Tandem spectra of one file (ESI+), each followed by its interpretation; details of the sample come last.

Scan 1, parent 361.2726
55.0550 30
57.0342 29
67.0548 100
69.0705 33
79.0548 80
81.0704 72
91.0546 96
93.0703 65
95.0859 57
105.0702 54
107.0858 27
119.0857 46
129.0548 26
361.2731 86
Ion formula C23H37O3+; adduct and structure open. Retention 2.9 min.
Assigned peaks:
55.0550: C4H7+
57.0342: C3H5O+
67.0548: C5H7+
69.0705: C5H9+
79.0548: C6H7+
81.0704: C6H9+
91.0546: C7H7+
93.0703: C7H9+
95.0859: C7H11+
105.0702: C8H9+
107.0858: C8H11+
119.0857: C9H11+
129.0548: C6H9O3+
361.2731: C23H37O3+ precursor

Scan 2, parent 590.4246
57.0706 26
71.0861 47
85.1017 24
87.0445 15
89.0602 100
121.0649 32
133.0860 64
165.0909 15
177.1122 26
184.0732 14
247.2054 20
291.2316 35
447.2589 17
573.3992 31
Ion formula C31H60NO9+; adduct and structure open. Retention 3.0 min.
Assigned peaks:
57.0706: C4H9+
71.0861: C5H11+
85.1017: C6H13+
87.0445: C4H7O2+
121.0649: C8H9O+
165.0909: C10H13O2+
184.0732: C9H12O4+•
247.2054: C17H27O+
291.2316: C19H31O2+
447.2589: C22H39O9+ loss of C9H21N
573.3992: C31H57O9+ loss of NH3

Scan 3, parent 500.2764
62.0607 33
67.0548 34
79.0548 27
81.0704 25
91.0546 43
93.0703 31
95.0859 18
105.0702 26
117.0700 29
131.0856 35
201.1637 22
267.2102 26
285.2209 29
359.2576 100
Tentative: LPE 20:5 (C25H42NO7P, [M+H]+). Retention 2.7 min.
Assigned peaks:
79.0548: C6H7+
81.0704: C6H9+
91.0546: C7H7+
93.0703: C7H9+
95.0859: C7H11+
117.0700: C9H9+
131.0856: C10H11+
201.1637: C15H21+
359.2576: C23H35O3+ loss of C2H8NO4P

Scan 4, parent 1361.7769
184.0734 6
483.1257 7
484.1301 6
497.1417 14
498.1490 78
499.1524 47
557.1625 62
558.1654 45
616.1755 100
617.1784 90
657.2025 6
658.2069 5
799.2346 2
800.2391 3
No confident match or formula. Retention 3.5 min.

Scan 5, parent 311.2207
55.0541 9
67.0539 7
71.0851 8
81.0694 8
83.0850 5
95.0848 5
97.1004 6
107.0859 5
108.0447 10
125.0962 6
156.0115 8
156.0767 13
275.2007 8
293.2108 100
Likely formula C18H30O4 ([M+H]+, ion C18H31O4+). Retention 2.9 min.
Assigned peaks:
55.0541: C4H7+
67.0539: C5H7+
71.0851: C5H11+
81.0694: C6H9+
83.0850: C6H11+
95.0848: C7H11+
97.1004: C7H13+
107.0859: C8H11+
125.0962: C8H13O+ loss of C10H18O3
275.2007: C18H27O2+ loss of 2 H2O
293.2108: C18H29O3+ loss of H2O

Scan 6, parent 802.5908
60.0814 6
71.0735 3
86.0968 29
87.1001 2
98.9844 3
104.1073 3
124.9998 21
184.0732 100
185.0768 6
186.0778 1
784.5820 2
Lipid PC 36:2;O (C44H84NO9P, [M+H]+); chains and positions are not fixed. Retention 3.5 min.
Assigned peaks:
60.0814: C3H10N+
86.0968: C5H12N+
124.9998: C2H6O4P+
184.0732: C5H15NO4P+

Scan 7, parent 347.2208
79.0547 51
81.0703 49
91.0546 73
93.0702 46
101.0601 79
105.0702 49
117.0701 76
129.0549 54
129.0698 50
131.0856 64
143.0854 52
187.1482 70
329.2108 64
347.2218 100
Ion formula C21H31O4+; adduct and structure open. Retention 2.7 min.
Chance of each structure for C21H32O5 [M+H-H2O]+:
CCCCCC(O)C#CC1C(O)CC2OC(=CCCCC(=O)OC)CC21 (7%)
CCCCCC(=O)C=CC1C(O)CC(=O)C1CC=CCCCC(=O)OC (3%)
not listed (90%)
Assigned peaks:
79.0547: C6H7+
81.0703: C6H9+
91.0546: C7H7+
93.0702: C7H9+
101.0601: C5H9O2+
105.0702: C8H9+
117.0701: C9H9+
129.0549: C6H9O3+
129.0698: C10H9+
131.0856: C10H11+
143.0854: C11H11+
187.1482: C14H19+ loss of C7H12O4
329.2108: C21H29O3+ loss of H2O
347.2218: C21H31O4+ precursor

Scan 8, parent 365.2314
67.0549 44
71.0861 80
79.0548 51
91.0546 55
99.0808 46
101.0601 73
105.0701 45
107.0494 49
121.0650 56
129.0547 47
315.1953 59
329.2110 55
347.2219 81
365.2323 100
Ion formula C21H33O5+; adduct and structure open. Retention 2.6 min.
Assigned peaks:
67.0549: C5H7+
71.0861: C5H11+
79.0548: C6H7+
91.0546: C7H7+
99.0808: C6H11O+
101.0601: C5H9O2+
105.0701: C8H9+
107.0494: C7H7O+
121.0650: C8H9O+
129.0547: C6H9O3+
315.1953: C20H27O3+ loss of CH6O2
329.2110: C21H29O3+ loss of 2 H2O
347.2219: C21H31O4+ loss of H2O
365.2323: C21H33O5+ precursor

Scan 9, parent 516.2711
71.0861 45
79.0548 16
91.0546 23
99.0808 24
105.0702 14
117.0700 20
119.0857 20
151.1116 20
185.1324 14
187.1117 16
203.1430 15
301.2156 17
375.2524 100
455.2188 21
Ion formula C25H43NO8P+; adduct and structure open. Class: Glycerophospholipids. Retention 2.7 min.
Assigned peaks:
71.0861: C5H11+
79.0548: C6H7+
91.0546: C7H7+
99.0808: C6H11O+
105.0702: C8H9+
117.0700: C9H9+
119.0857: C9H11+
151.1116: C10H15O+
185.1324: C14H17+
187.1117: C13H15O+
203.1430: C14H19O+
301.2156: C20H29O2+
375.2524: C23H35O4+ loss of C2H8NO4P
455.2188: C23H36O7P+ loss of C2H7NO

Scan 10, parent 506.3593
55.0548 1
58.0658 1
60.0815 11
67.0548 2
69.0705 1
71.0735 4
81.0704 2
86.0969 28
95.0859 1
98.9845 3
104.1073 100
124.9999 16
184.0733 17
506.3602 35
Likely formula C26H52NO6P ([M+H]+, ion C26H53NO6P+). Class: Glycerophospholipids. Retention 2.9 min.
Assigned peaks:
60.0815: C3H10N+
86.0969: C5H12N+
104.1073: C5H14NO+
124.9999: C2H6O4P+
184.0733: C5H15NO4P+
506.3602: C26H53NO6P+ precursor

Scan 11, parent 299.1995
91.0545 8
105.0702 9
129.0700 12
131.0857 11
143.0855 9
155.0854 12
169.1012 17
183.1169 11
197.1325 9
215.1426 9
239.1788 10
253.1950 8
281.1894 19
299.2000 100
Ion formula C20H27O2+; adduct and structure open. Retention 2.6 min.
Assigned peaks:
91.0545: C7H7+
105.0702: C8H9+ loss of C12H18O2
129.0700: C10H9+ loss of C10H18O2
131.0857: C10H11+ loss of C10H16O2
143.0855: C11H11+ loss of C9H16O2
155.0854: C12H11+ loss of C8H16O2
169.1012: C13H13+ loss of C7H14O2
183.1169: C14H15+ loss of C6H12O2
197.1325: C15H17+ loss of C5H10O2
215.1426: C15H19O+ loss of C5H8O
239.1788: C18H23+ loss of C2H4O2
253.1950: C19H25+ loss of CH2O2
281.1894: C20H25O+ loss of H2O
299.2000: C20H27O2+ precursor

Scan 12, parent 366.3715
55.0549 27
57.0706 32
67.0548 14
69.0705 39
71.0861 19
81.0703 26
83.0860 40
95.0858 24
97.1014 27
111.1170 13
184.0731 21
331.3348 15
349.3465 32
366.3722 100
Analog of FA 22:1 amide; mass difference +28.0313, +C2H4. So [M+H]+ of C24H47NO. Reads as C2H4 more (chain two carbons longer, or two methyls). Retention 3.7 min.
Assigned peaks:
55.0549: C4H7+
57.0706: C4H9+
67.0548: C5H7+
69.0705: C5H9+
71.0861: C5H11+
81.0703: C6H9+
83.0860: C6H11+
95.0858: C7H11+
97.1014: C7H13+
111.1170: C8H15+
349.3465: C24H45O+ loss of NH3
366.3722: C24H48NO+ precursor

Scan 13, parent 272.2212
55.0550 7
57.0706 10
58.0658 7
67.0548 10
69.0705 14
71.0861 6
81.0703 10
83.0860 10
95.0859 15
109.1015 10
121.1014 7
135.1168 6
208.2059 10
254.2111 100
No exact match. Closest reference: 2-hydroxypentadecanal oxime, CCCCCCCCCCCCCC(O)C=NO ([M+H]+ 258.2428), shifted by +13.9793 (+O -H2). Likely C15H29NO3, observed as [M+H]+. Treat the relationship as a lead only. Retention 2.7 min.
Assigned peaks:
55.0550: C4H7+
57.0706: C4H9+
67.0548: C5H7+
69.0705: C5H9+
71.0861: C5H11+
81.0703: C6H9+ loss of C9H21NO3
83.0860: C6H11+ loss of C9H19NO3
95.0859: C7H11+ loss of C8H19NO3
109.1015: C8H13+ loss of C7H17NO3
121.1014: C9H13+ loss of C6H17NO3
254.2111: C15H28NO2+ loss of H2O

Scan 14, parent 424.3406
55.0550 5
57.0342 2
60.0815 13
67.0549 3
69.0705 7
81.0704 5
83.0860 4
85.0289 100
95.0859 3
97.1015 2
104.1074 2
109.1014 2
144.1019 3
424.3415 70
Ion formula C25H46NO4+; adduct and structure open. Retention 2.9 min.
Assigned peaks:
55.0550: C4H7+
60.0815: C3H10N+
69.0705: C5H9+
81.0704: C6H9+
83.0860: C6H11+
85.0289: C4H5O2+
424.3415: C25H46NO4+ precursor

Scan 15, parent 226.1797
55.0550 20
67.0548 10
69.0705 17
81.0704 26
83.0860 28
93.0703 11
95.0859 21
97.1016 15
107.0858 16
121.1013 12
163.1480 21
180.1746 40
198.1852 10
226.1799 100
Ion formula C13H24NO2+; adduct and structure open. Retention 2.6 min.
Assigned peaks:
55.0550: C4H7+ loss of C9H17NO2
67.0548: C5H7+ loss of C8H17NO2
69.0705: C5H9+ loss of C8H15NO2
81.0704: C6H9+ loss of C7H15NO2
83.0860: C6H11+ loss of C7H13NO2
93.0703: C7H9+ loss of C6H15NO2
95.0859: C7H11+ loss of C6H13NO2
97.1016: C7H13+ loss of C6H11NO2
107.0858: C8H11+ loss of C5H13NO2
121.1013: C9H13+ loss of C4H11NO2
163.1480: C12H19+ loss of CH5NO2
180.1746: C12H22N+ loss of CH2O2
198.1852: C12H24NO+ loss of CO
226.1799: C13H24NO2+ precursor

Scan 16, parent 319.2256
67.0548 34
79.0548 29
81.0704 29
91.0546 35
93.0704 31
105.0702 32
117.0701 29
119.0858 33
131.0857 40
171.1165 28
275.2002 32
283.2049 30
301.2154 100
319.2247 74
Unknown. Retention 2.6 min.

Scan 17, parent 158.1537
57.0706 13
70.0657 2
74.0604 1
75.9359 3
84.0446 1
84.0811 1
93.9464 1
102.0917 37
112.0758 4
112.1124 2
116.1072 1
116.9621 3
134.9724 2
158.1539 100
Likely formula C9H19NO ([M+H]+, ion C9H20NO+). Retention 2.7 min.
Chance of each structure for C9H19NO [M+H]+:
N,N-dibutylformamide, CCCCN(C=O)CCCC (12%)
N-(2-methylpropyl)pentanamide, CCCCC(=O)NCC(C)C (4%)
not listed (84%)
Assigned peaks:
57.0706: C4H9+ loss of C5H11NO
70.0657: C4H8N+ loss of C5H12O
102.0917: C5H12NO+ loss of C4H8
112.1124: C7H14N+ loss of C2H6O
158.1539: C9H20NO+ precursor

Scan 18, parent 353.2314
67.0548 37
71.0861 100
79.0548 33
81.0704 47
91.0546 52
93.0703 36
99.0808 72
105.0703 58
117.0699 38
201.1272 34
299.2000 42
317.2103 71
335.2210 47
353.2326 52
Likely formula C20H32O5 ([M+H]+, ion C20H33O5+). Retention 2.6 min.
Chance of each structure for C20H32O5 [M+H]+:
13,14-dihydro-15-keto Prostaglandin E2, CCCCCC(=O)CCC1C(O)CC(=O)C1CC=CCCCC(=O)O (30%)
not listed (70%)
Assigned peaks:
67.0548: C5H7+
71.0861: C5H11+
79.0548: C6H7+
81.0704: C6H9+
91.0546: C7H7+
93.0703: C7H9+
99.0808: C6H11O+
105.0703: C8H9+
117.0699: C9H9+
299.2000: C20H27O2+ loss of 3 H2O
317.2103: C20H29O3+ loss of 2 H2O
335.2210: C20H31O4+ loss of H2O
353.2326: C20H33O5+ precursor

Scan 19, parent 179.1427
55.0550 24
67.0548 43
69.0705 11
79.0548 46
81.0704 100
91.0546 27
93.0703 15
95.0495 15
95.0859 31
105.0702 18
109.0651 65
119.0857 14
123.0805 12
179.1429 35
Ion formula C12H19O+; adduct and structure open. Retention 3.0 min.
Assigned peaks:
55.0550: C4H7+ loss of C8H12O
67.0548: C5H7+ loss of C7H12O
69.0705: C5H9+ loss of C7H10O
79.0548: C6H7+ loss of C6H12O
81.0704: C6H9+ loss of C6H10O
91.0546: C7H7+ loss of C5H12O
93.0703: C7H9+ loss of C5H10O
95.0495: C6H7O+ loss of C6H12
95.0859: C7H11+ loss of C5H8O
105.0702: C8H9+ loss of C4H10O
109.0651: C7H9O+ loss of C5H10
119.0857: C9H11+ loss of C3H8O
123.0805: C8H11O+ loss of C4H8
179.1429: C12H19O+ precursor

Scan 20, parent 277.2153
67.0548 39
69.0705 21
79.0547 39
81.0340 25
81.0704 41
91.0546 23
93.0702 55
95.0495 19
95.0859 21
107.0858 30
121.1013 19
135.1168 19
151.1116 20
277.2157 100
Ion formula C18H29O2+; adduct and structure open. Retention 3.0 min.
Assigned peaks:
67.0548: C5H7+
69.0705: C5H9+
79.0547: C6H7+ loss of C12H22O2
81.0340: C5H5O+ loss of C13H24O
81.0704: C6H9+ loss of C12H20O2
91.0546: C7H7+ loss of C11H22O2
93.0702: C7H9+ loss of C11H20O2
95.0495: C6H7O+ loss of C12H22O
95.0859: C7H11+ loss of C11H18O2
107.0858: C8H11+ loss of C10H18O2
121.1013: C9H13+ loss of C9H16O2
135.1168: C10H15+ loss of C8H14O2
151.1116: C10H15O+ loss of C8H14O
277.2157: C18H29O2+ precursor

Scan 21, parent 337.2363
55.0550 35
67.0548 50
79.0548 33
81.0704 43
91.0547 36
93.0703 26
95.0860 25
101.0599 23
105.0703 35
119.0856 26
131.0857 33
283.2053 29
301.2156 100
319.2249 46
Ion formula C20H33O4+; adduct and structure open. Retention 2.6 min.
Chance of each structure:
dinoprost, CCCCCC(O)C=CC1C(O)CC(O)C1CC=CCCCC(=O)O as [M+H-H2O]+ (30%)
PGB1, CCCCCC(O)C=CC1=C(CCCCCCC(=O)O)C(=O)CC1 as [M+H]+ (26%)
Prostaglandin F2-alpha 1,11-lactone, CCCCCC(O)C=CC1C2CC(O)C1CC=CCCCC(=O)O2 as [M+H]+ (4%)
not listed (40%)
Assigned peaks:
55.0550: C4H7+
67.0548: C5H7+
79.0548: C6H7+
81.0704: C6H9+
91.0547: C7H7+
93.0703: C7H9+
95.0860: C7H11+
101.0599: C5H9O2+
105.0703: C8H9+
119.0856: C9H11+
131.0857: C10H11+
283.2053: C20H27O+ loss of 3 H2O
301.2156: C20H29O2+ loss of 2 H2O

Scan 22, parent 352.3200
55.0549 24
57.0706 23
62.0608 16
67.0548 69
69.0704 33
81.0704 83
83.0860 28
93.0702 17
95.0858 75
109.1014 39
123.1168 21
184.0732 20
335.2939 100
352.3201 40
Likely formula C22H38O2 ([M+NH4]+, ion C22H42NO2+). Retention 3.2 min.
Assigned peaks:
55.0549: C4H7+
57.0706: C4H9+
67.0548: C5H7+
69.0704: C5H9+
81.0704: C6H9+
83.0860: C6H11+
93.0702: C7H9+
95.0858: C7H11+
109.1014: C8H13+
123.1168: C9H15+
335.2939: C22H39O2+ loss of NH3
352.3201: C22H42NO2+ precursor

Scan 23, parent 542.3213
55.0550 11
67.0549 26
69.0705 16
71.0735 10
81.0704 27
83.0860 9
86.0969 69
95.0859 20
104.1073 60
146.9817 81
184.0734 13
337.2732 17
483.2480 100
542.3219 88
Likely formula C26H50NO7P ([M+Na]+, ion C26H50NNaO7P+). Retention 2.8 min.
Assigned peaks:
55.0550: C4H7+
67.0549: C5H7+
69.0705: C5H9+
81.0704: C6H9+
83.0860: C6H11+
86.0969: C5H12N+
95.0859: C7H11+
104.1073: C5H14NO+
146.9817: C2H5NaO4P+
483.2480: C23H41NaO7P+ loss of C3H9N
542.3219: C26H50NNaO7P+ precursor

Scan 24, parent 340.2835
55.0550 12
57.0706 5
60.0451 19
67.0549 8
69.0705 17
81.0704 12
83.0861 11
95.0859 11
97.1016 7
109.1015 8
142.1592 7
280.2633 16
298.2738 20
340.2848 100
Likely formula C20H37NO3 ([M+H]+, ion C20H38NO3+). Class: Fatty Acyls. Retention 3.1 min.
Assigned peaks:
55.0550: C4H7+
57.0706: C4H9+
60.0451: C2H6NO+
67.0549: C5H7+
69.0705: C5H9+
81.0704: C6H9+
83.0861: C6H11+
95.0859: C7H11+
97.1016: C7H13+
109.1015: C8H13+
142.1592: C9H20N+ loss of C11H18O3
280.2633: C18H34NO+ loss of C2H4O2
298.2738: C18H36NO2+ loss of C2H2O
340.2848: C20H38NO3+ precursor

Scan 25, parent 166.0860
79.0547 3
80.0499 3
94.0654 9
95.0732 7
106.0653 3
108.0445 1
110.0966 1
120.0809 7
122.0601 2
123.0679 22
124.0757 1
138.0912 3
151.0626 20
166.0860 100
Ion formula C9H12NO2+; adduct and structure open. Retention 2.6 min.
Assigned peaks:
79.0547: C6H7+ loss of C3H5NO2
80.0499: C5H6N+ loss of C4H6O2
94.0654: C6H8N+ loss of C3H4O2
106.0653: C7H8N+ loss of C2H4O2
108.0445: C6H6NO+ loss of C3H6O
110.0966: C7H12N+ loss of C2O2
120.0809: C8H10N+ loss of CH2O2
122.0601: C7H8NO+ loss of C2H4O
123.0679: C7H9NO+•
124.0757: C7H10NO+ loss of C2H2O
138.0912: C8H12NO+ loss of CO
151.0626: C8H9NO2+•
166.0860: C9H12NO2+ precursor

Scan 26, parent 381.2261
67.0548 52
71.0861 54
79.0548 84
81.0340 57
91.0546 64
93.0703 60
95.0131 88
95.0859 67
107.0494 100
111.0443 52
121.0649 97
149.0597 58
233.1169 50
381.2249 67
Unknown. Retention 2.7 min.

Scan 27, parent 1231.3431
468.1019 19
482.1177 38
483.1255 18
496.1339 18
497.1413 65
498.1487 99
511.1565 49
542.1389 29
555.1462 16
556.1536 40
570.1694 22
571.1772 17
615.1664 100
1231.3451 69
Unknown. Retention 2.7 min.

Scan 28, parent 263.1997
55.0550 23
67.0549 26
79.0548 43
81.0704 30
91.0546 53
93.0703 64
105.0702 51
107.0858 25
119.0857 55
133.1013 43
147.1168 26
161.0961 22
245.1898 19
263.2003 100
Ion formula C17H27O2+; adduct and structure open. Retention 2.9 min.
Assigned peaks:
55.0550: C4H7+
67.0549: C5H7+ loss of C12H20O2
79.0548: C6H7+ loss of C11H20O2
81.0704: C6H9+ loss of C11H18O2
91.0546: C7H7+ loss of C10H20O2
93.0703: C7H9+ loss of C10H18O2
105.0702: C8H9+ loss of C9H18O2
107.0858: C8H11+ loss of C9H16O2
119.0857: C9H11+ loss of C8H16O2
133.1013: C10H13+ loss of C7H14O2
147.1168: C11H15+ loss of C6H12O2
161.0961: C11H13O+ loss of C6H14O
245.1898: C17H25O+ loss of H2O
263.2003: C17H27O2+ precursor

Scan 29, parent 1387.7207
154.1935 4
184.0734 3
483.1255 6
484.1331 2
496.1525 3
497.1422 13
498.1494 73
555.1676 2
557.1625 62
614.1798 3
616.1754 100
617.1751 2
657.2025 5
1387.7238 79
Not annotated. Retention 3.5 min.

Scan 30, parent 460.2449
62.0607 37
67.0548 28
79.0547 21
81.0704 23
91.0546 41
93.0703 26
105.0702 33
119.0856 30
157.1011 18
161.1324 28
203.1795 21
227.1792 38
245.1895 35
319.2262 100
Fragments are those of a lysophosphatidylethanolamine. Mass fits LPE 17:4, C22H38NO7P, as [M+H]+. Retention 2.6 min.
Assigned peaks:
62.0607: C2H8NO+
67.0548: C5H7+
79.0547: C6H7+
81.0704: C6H9+
91.0546: C7H7+
93.0703: C7H9+
105.0702: C8H9+
119.0856: C9H11+
157.1011: C12H13+
161.1324: C12H17+
203.1795: C15H23+
227.1792: C17H23+
245.1895: C17H25O+
319.2262: C20H31O3+ loss of C2H8NO4P

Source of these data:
Species: Golden Syrian hamster
MS platform: Q Exactive Plus
Material: spleen
Health: infected with Leishmania donovani
Treatment: no antibiotics
Method: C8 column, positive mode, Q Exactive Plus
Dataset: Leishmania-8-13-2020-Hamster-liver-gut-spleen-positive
